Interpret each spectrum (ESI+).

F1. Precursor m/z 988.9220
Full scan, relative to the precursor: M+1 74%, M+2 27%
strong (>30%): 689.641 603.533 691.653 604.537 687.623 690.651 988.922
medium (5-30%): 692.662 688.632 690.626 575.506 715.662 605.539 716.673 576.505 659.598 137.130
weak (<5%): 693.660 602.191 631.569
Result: Main product ions: 689.641 C45H85O4+, 603.533 C39H71O4+. Composition C63H122NO6+; not identified further. (p = 1.00). tR 680 s. Energy setting: 20.

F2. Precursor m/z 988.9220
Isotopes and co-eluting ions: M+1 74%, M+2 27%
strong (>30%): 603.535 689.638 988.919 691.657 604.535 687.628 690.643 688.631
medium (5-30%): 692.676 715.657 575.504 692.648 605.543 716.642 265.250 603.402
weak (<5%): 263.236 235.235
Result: Assigned ions: 691.657 C45H87O4+, 604.535 C38H70NO4+, 603.535 C39H71O4+. Precursor ion composition C63H122NO6+; no structure assigned. tR 680 s. Energy setting: 20.

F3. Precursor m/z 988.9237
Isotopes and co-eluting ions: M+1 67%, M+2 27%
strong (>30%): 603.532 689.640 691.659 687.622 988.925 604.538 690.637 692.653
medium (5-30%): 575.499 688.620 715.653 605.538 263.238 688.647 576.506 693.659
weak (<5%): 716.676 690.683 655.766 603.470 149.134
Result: Main product ions: 692.653 C44H86NO4+, 691.659 C45H87O4+, 690.637 C44H84NO4+, 688.647 C41H86NO6+, 603.532 C39H71O4+, 263.238 C18H31O+. Composition C63H122NO6+; not identified further. (p = 1.00). tR 681 s. Energy setting: 20.

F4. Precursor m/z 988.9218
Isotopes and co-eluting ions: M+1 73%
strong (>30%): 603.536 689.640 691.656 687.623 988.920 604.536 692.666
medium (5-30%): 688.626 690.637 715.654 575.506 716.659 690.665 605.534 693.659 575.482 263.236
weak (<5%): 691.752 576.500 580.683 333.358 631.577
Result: Fragments: 691.656 C45H87O4+, 689.640 C45H85O4+, 604.536 C38H70NO4+, 603.536 C39H71O4+. Composition C63H122NO6+; not identified further. (p = 1.00). tR 681 s. Energy setting: 20.

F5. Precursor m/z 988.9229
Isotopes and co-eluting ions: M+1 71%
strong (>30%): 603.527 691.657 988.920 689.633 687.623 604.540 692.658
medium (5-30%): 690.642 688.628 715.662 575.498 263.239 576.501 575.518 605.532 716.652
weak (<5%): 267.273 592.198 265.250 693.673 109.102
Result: Peaks explained: 715.662 C47H87O4+, 692.658 C44H86NO4+, 691.657 C45H87O4+, 690.642 C44H84NO4+, 688.628 C44H82NO4+, 263.239 C18H31O+. Composition C63H122NO6+; not identified further. Likely class: Glycerolipids. (p = 1.00). tR 682 s. Energy setting: 20.

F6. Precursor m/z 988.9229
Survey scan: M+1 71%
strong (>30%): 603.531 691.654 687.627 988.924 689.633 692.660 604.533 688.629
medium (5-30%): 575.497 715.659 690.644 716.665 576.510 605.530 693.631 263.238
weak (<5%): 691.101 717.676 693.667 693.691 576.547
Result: Fragments: 687.627 C45H83O4+, 603.531 C39H71O4+. Composition C63H122NO6+; not identified further. (p = 1.00). tR 682 s. Energy setting: 20.

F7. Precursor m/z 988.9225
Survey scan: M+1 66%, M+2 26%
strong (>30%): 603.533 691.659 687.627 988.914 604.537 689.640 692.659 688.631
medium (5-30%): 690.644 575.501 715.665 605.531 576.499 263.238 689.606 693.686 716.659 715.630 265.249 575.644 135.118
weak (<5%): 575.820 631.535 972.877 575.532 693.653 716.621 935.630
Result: Peaks explained: 691.659 C45H87O4+, 603.533 C39H71O4+. Level 4: C63H122NO6+. tR 682 s. Energy setting: 20.

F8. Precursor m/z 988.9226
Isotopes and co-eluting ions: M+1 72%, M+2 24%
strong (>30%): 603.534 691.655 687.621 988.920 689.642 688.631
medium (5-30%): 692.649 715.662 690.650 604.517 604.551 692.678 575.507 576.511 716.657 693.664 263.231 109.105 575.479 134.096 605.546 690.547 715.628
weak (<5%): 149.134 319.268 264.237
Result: Peaks explained: 715.662 C47H87O4+, 689.642 C45H85O4+, 603.534 C39H71O4+. Composition C63H122NO6+; not identified further. (p = 1.00). tR 683 s. Energy setting: 20.

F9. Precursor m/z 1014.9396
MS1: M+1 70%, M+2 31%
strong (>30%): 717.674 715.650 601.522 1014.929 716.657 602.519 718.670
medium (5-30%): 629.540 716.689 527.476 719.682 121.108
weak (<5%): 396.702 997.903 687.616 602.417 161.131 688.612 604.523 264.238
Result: Fragment formulas: 717.674 C47H89O4+, 716.657 C46H86NO4+, 602.519 C38H68NO4+, 601.522 C39H69O4+. Composition C65H124NO6+; not identified further. Likely class: Glycerolipids. (p = 0.98). tR 683 s. Energy setting: 20.

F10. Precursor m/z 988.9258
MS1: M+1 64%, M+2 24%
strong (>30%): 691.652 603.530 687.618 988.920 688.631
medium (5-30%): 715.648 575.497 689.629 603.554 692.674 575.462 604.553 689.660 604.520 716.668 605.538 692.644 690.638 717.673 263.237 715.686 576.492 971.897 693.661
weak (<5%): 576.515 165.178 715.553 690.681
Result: Peaks explained: 604.553 C35H74NO6+, 603.554 C36H75O6+. Composition C63H122NO6+; not identified further. Likely class: Glycerolipids. (p = 1.00). tR 683 s. Energy setting: 20.

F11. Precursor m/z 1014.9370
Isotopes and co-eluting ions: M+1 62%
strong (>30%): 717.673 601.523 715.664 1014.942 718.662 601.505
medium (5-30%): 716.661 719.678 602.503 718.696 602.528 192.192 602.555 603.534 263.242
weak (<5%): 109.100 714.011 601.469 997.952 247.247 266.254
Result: Peaks explained: 717.673 C47H89O4+, 716.661 C46H86NO4+, 715.664 C47H87O4+, 601.523 C39H69O4+. Composition C65H124NO6+; not identified further. (p = 0.99). tR 684 s. Energy setting: 20.

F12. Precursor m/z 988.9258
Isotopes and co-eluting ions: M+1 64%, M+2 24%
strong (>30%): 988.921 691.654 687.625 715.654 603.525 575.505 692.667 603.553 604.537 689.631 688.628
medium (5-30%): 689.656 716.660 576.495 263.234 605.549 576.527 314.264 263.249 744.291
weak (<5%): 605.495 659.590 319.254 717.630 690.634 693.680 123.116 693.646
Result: Main product ions: 716.660 C46H86NO4+, 687.625 C45H83O4+, 603.553 C36H75O6+, 575.505 C37H67O4+. Composition C63H122NO6+; not identified further. Likely class: Glycerolipids. (p = 1.00). tR 684 s. Energy setting: 20.

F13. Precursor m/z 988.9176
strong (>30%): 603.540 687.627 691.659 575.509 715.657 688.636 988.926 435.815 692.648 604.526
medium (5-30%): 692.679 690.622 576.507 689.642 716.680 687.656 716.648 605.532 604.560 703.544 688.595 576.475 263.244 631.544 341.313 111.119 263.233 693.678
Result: Main product ions: 691.659 C45H87O4+, 687.627 C45H83O4+, 603.540 C39H71O4+. Best ion formula, uncertain: C63H122NO6+. tR 684 s. Energy setting: 20.

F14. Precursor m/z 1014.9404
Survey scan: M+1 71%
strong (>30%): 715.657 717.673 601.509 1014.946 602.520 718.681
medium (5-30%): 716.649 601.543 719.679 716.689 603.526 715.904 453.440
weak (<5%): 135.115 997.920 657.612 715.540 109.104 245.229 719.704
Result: Fragment formulas: 717.673 C47H89O4+, 715.657 C47H87O4+, 602.520 C38H68NO4+, 601.543 C36H73O6+. Composition C65H124NO6+; not identified further. Likely class: Glycerolipids. (p = 0.98). tR 684 s. Energy setting: 20.

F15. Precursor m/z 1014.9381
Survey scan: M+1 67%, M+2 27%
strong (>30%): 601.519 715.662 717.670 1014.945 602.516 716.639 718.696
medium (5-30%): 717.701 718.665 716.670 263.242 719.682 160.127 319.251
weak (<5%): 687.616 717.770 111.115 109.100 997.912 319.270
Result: Fragments: 715.662 C47H87O4+, 601.519 C39H69O4+. Composition C65H124NO6+; not identified further. (p = 0.98). tR 685 s. Energy setting: 20.

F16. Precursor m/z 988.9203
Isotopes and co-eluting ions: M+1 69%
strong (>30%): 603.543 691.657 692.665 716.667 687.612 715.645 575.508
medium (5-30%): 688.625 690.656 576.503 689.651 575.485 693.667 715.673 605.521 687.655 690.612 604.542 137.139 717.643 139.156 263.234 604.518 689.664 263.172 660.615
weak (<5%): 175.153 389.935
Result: Peaks explained: 691.657 C45H87O4+, 688.625 C44H82NO4+, 575.508 C37H67O4+. Composition C63H122NO6+; not identified further. Likely class: Glycerolipids. (p = 0.94). tR 685 s. Energy setting: 20.

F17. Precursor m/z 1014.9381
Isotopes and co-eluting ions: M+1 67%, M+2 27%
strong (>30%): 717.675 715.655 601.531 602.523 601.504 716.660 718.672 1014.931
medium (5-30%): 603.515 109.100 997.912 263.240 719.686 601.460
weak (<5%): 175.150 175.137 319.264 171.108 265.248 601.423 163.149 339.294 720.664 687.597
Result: Main product ions: 717.675 C47H89O4+, 716.660 C46H86NO4+. Composition C65H124NO6+; not identified further. (p = 0.99). tR 685 s. Energy setting: 20.

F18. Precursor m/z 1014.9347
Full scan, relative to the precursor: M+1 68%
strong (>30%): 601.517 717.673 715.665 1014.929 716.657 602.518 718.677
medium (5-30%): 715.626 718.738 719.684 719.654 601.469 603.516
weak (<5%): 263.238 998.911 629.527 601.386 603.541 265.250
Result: Fragments: 717.673 C47H89O4+, 601.517 C39H69O4+. Composition C65H124NO6+; not identified further. (p = 0.98). tR 686 s. Energy setting: 20.

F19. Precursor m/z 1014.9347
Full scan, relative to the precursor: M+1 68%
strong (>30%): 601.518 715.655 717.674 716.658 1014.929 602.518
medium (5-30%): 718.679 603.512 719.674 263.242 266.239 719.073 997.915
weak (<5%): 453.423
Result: Peaks explained: 717.674 C47H89O4+, 716.658 C46H86NO4+, 601.518 C39H69O4+. Composition C65H124NO6+; not identified further. (p = 0.98). tR 686 s. Energy setting: 20.

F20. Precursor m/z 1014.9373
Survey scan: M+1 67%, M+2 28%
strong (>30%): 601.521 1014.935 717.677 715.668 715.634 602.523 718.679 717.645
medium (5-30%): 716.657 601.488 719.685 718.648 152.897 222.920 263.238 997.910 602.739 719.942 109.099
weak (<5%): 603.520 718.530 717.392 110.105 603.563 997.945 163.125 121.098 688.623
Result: Fragment formulas: 717.677 C47H89O4+, 601.521 C39H69O4+. Composition C65H124NO6+; not identified further. (p = 0.98). tR 686 s. Energy setting: 20.

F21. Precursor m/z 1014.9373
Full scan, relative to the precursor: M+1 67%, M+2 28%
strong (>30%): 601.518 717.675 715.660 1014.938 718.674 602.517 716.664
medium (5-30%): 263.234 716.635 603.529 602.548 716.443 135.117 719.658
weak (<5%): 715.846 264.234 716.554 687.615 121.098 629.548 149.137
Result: Main product ions: 718.674 C46H88NO4+, 717.675 C47H89O4+, 715.660 C47H87O4+, 601.518 C39H69O4+. Composition C65H124NO6+; not identified further. Likely class: Glycerolipids. (p = 0.98). tR 687 s. Energy setting: 20.

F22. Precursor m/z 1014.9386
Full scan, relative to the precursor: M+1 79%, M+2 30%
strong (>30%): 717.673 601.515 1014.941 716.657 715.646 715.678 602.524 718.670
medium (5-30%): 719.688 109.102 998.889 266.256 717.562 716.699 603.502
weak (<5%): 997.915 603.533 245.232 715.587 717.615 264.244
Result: Main product ions: 719.688 C47H91O4+, 718.670 C46H88NO4+, 717.673 C47H89O4+, 716.657 C46H86NO4+, 715.678 C44H91O6+, 109.102 C8H13+. Composition C65H124NO6+; not identified further. (p = 0.98). tR 687 s. Energy setting: 20.

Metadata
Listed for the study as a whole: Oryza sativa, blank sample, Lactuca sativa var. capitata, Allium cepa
MS platform: Waters Xevo G2 Q-Tof
Sample: biomaterial provider: NARO Genebank; bio material: MAFF:JP28856; tissue: seed
Study: Food lipidomics for 155 agricultural plant products
Repository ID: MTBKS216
